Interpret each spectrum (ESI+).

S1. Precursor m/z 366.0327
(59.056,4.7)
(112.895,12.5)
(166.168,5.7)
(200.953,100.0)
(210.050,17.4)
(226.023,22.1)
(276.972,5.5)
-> No annotation. RT = 97 s

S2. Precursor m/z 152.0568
(55.016,2.1)
(82.040,3.4)
(109.050,2.6) (C4H5N4+ (loss of HNCO))
(110.035,29.0) (C4H4N3O+ (loss of CH2N2))
(128.045,9.6)
(134.046,2.7) (C5H4N5+ (loss of H2O))
(135.030,29.6) (C5H3N4O+ (loss of NH3))
(152.056,100.0) (C5H6N5O+ precursor)
-> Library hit: guanine; C5H5N5O; [M+H]+; Nc1nc(=O)c2[nH]cnc2[nH]1. RT = 100 s

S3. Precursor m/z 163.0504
(54.079,3.0)
(61.007,3.2)
(68.013,15.0) (C3H2NO+ (loss of C5H5NO))
(108.044,16.0) (C6H6NO+ (loss of C2HNO))
(117.057,8.8)
(130.065,12.9)
(132.080,6.9)
(135.055,100.0) (C7H7N2O+ (loss of CO))
(139.899,3.1)
(163.050,60.4) (C8H7N2O2+ precursor)
-> Composition C8H7N2O2+; not identified further. (p = 1.00). RT = 100 s

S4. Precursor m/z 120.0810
(77.038,6.8) (C6H5+ (loss of C2H5N))
(91.054,17.3) (C7H7+ (loss of CH3N))
(93.070,12.6) (C7H9+ (loss of HCN))
(95.049,28.2)
(102.046,2.1)
(103.054,84.0) (C8H7+ (loss of NH3))
(105.045,8.8)
(118.065,6.4)
(120.080,100.0) (C8H10N+ precursor)
-> Composition C8H10N+; not identified further. (p = 1.00). RT = 101 s

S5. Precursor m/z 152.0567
(71.060,1.6)
(82.040,2.3) (C3H4N3+ (loss of C2H2N2O))
(107.035,3.1) (C4H3N4+ (loss of CH3NO))
(109.051,2.6) (C4H5N4+ (loss of HNCO))
(110.035,24.3) (C4H4N3O+ (loss of CH2N2))
(128.045,14.6)
(135.030,22.0) (C5H3N4O+ (loss of NH3))
(136.014,2.5)
(138.062,1.6)
(141.138,1.6)
(152.056,100.0) (C5H6N5O+ precursor)
-> Composition C5H6N5O+; not identified further. (p = 1.00). RT = 105 s

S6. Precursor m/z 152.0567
(56.911,1.5)
(67.971,1.4)
(68.010,1.0)
(80.024,1.3)
(82.040,3.4)
(107.035,2.1)
(109.051,2.1) (C4H5N4+ (loss of HNCO))
(110.035,24.6) (C4H4N3O+ (loss of CH2N2))
(124.087,2.3)
(128.045,9.6)
(134.046,2.6) (C5H4N5+ (loss of H2O))
(135.030,27.7) (C5H3N4O+ (loss of NH3))
(152.056,100.0) (C5H6N5O+ precursor)
-> C5H5N5O, seen as [M+H]+. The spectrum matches guanine, Nc1nc(=O)c2[nH]cnc2[nH]1 (MSI level 2). RT = 110 s

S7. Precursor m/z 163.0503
(57.066,6.3)
(68.013,11.3) (C3H2NO+ (loss of C5H5NO))
(106.065,7.7)
(107.060,7.5) (C6H7N2+ (loss of C2O2))
(107.857,5.9)
(108.044,18.5) (C6H6NO+ (loss of C2HNO))
(117.057,15.4)
(130.065,20.0)
(132.081,9.5)
(135.055,100.0) (C7H7N2O+ (loss of CO))
(163.050,73.2) (C8H7N2O2+ precursor)
-> Composition C8H7N2O2+; not identified further. (p = 1.00). RT = 111 s

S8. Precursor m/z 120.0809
(77.039,6.3) (C6H5+ (loss of C2H5N))
(91.054,19.4) (C7H7+ (loss of CH3N))
(93.070,10.8) (C7H9+ (loss of HCN))
(95.049,29.2)
(102.046,1.8)
(103.054,79.2) (C8H7+ (loss of NH3))
(105.045,9.3)
(118.065,7.3)
(120.081,100.0) (C8H10N+ precursor)
-> Composition C8H10N+; not identified further. (p = 1.00). RT = 112 s

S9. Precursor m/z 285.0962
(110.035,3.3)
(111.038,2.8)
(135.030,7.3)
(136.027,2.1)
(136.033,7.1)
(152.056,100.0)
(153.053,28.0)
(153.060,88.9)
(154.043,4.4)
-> Unassigned. RT = 113 s

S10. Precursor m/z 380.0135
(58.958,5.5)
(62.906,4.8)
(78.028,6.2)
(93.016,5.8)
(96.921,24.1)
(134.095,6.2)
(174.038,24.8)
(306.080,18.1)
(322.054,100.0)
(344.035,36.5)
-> No annotation. RT = 114 s

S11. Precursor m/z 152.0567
(82.040,3.0) (C3H4N3+ (loss of C2H2N2O))
(93.008,1.9) (C4HN2O+ (loss of CH5N3))
(107.035,4.0) (C4H3N4+ (loss of CH3NO))
(109.051,3.0) (C4H5N4+ (loss of HNCO))
(110.035,25.1) (C4H4N3O+ (loss of CH2N2))
(128.045,8.7)
(128.156,1.8)
(135.030,33.2) (C5H3N4O+ (loss of NH3))
(152.056,100.0) (C5H6N5O+ precursor)
-> Composition C5H6N5O+; not identified further. Class: Imidazopyrimidines. (p = 1.00). RT = 116 s

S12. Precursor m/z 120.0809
(77.038,8.2) (C6H5+ (loss of C2H5N))
(91.054,15.9) (C7H7+ (loss of CH3N))
(93.070,11.7) (C7H9+ (loss of HCN))
(95.049,28.1)
(102.046,1.7)
(103.054,79.7) (C8H7+ (loss of NH3))
(105.045,10.0)
(118.065,7.3)
(120.081,100.0) (C8H10N+ precursor)
-> Composition C8H10N+; not identified further. (p = 1.00). RT = 117 s

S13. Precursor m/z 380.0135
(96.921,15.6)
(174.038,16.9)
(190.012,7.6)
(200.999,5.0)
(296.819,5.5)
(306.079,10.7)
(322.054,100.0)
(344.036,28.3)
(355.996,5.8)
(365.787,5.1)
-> Unknown. RT = 119 s

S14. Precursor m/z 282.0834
(92.069,4.3)
(132.100,4.1)
(134.096,10.5)
(135.029,5.4)
(148.807,7.9)
(148.816,7.9)
(152.056,100.0)
(153.040,4.4) (C5H5N4O2+)
(179.033,4.0)
(214.184,4.4)
(223.900,4.7)
(246.177,4.4)
(253.808,4.1)
(282.083,6.5) (C10H12N5O5+ precursor)
-> Composition C10H12N5O5+; not identified further. (p = 0.97). RT = 122 s.
Chance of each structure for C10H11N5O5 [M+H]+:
Nc1nc2c(ncn2C(C=O)OC(C=O)CO)c(=O)[nH]1: 0.07
Nc1nc2c(ncn2C2OC(C=O)C(O)C2O)c(=O)[nH]1: 0.04
none of these: 0.89

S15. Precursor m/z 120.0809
(71.096,1.7)
(77.039,13.0) (C6H5+ (loss of C2H5N))
(91.054,16.2) (C7H7+ (loss of CH3N))
(93.070,9.7) (C7H9+ (loss of HCN))
(95.049,26.6)
(103.054,79.5) (C8H7+ (loss of NH3))
(105.045,9.0)
(120.081,100.0) (C8H10N+ precursor)
-> Composition C8H10N+; not identified further. (p = 1.00). RT = 124 s

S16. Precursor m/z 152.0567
(63.043,1.1)
(67.058,1.0)
(82.040,3.7)
(107.035,3.4)
(109.050,3.2) (C4H5N4+ (loss of HNCO))
(110.035,22.5) (C4H4N3O+ (loss of CH2N2))
(124.086,1.4)
(128.045,8.5)
(134.046,2.6) (C5H4N5+ (loss of H2O))
(135.030,37.2) (C5H3N4O+ (loss of NH3))
(152.056,100.0) (C5H6N5O+ precursor)
-> Level 2: guanine | C5H5N5O | [M+H]+ | Nc1nc(=O)c2[nH]cnc2[nH]1 Co-elutes with S14, which gives this ion as a fragment: possibly formed in the source. RT = 126 s

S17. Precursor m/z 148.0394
(92.049,32.8) (C6H6N+ (loss of C2O2))
(120.044,100.0) (C7H6NO+ (loss of CO))
(121.039,3.6)
(148.039,62.6) (C8H6NO2+ precursor)
-> Likely formula C8H5NO2 ([M+H]+, ion C8H6NO2+). (p = 0.98). RT = 128 s.
Chance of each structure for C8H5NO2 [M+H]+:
Indole-5,6-quinone, O=C1C=c2cc[nH]c2=CC1=O: 0.32
Isatin, O=C1C(O)=Nc2ccccc21: 0.05
none of these: 0.63

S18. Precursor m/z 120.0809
(61.037,2.8)
(73.009,2.4)
(77.038,13.3) (C6H5+ (loss of C2H5N))
(91.054,19.3) (C7H7+ (loss of CH3N))
(93.070,8.3) (C7H9+ (loss of HCN))
(95.049,26.8)
(103.054,89.5) (C8H7+ (loss of NH3))
(105.044,10.9)
(118.065,4.3)
(120.081,100.0) (C8H10N+ precursor)
-> Composition C8H10N+; not identified further. (p = 1.00). RT = 129 s

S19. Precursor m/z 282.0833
(105.070,5.1)
(134.096,6.8)
(135.030,11.4) (C5H3N4O+)
(152.056,100.0)
(215.211,4.9)
(237.803,4.5)
(257.842,4.8)
(259.178,4.6)
-> Likely formula C10H11N5O5 ([M+H]+, ion C10H12N5O5+). (p = 0.70). RT = 131 s.
Chance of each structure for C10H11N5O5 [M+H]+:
Nc1nc2c(ncn2C(C=O)OC(C=O)CO)c(=O)[nH]1: 0.07
Nc1nc2c(ncn2C2OC(C=O)C(O)C2O)c(=O)[nH]1: 0.04
none of these: 0.89

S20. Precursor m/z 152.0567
(80.024,1.8)
(82.040,2.8)
(93.008,2.0)
(101.889,1.5)
(107.035,3.7)
(109.051,3.2) (C4H5N4+ (loss of HNCO))
(110.035,24.6) (C4H4N3O+ (loss of CH2N2))
(128.045,8.5)
(134.046,1.5) (C5H4N5+ (loss of H2O))
(135.030,29.9) (C5H3N4O+ (loss of NH3))
(152.056,100.0) (C5H6N5O+ precursor)
-> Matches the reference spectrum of guanine. Formula C5H5N5O, ion [M+H]+, structure Nc1nc(=O)c2[nH]cnc2[nH]1. May be an in-source fragment of S19. RT = 131 s

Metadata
Acquired on: Thermo Fusion
Run type: standard
Material: metabolite standards
Method: positive ion mode
Title: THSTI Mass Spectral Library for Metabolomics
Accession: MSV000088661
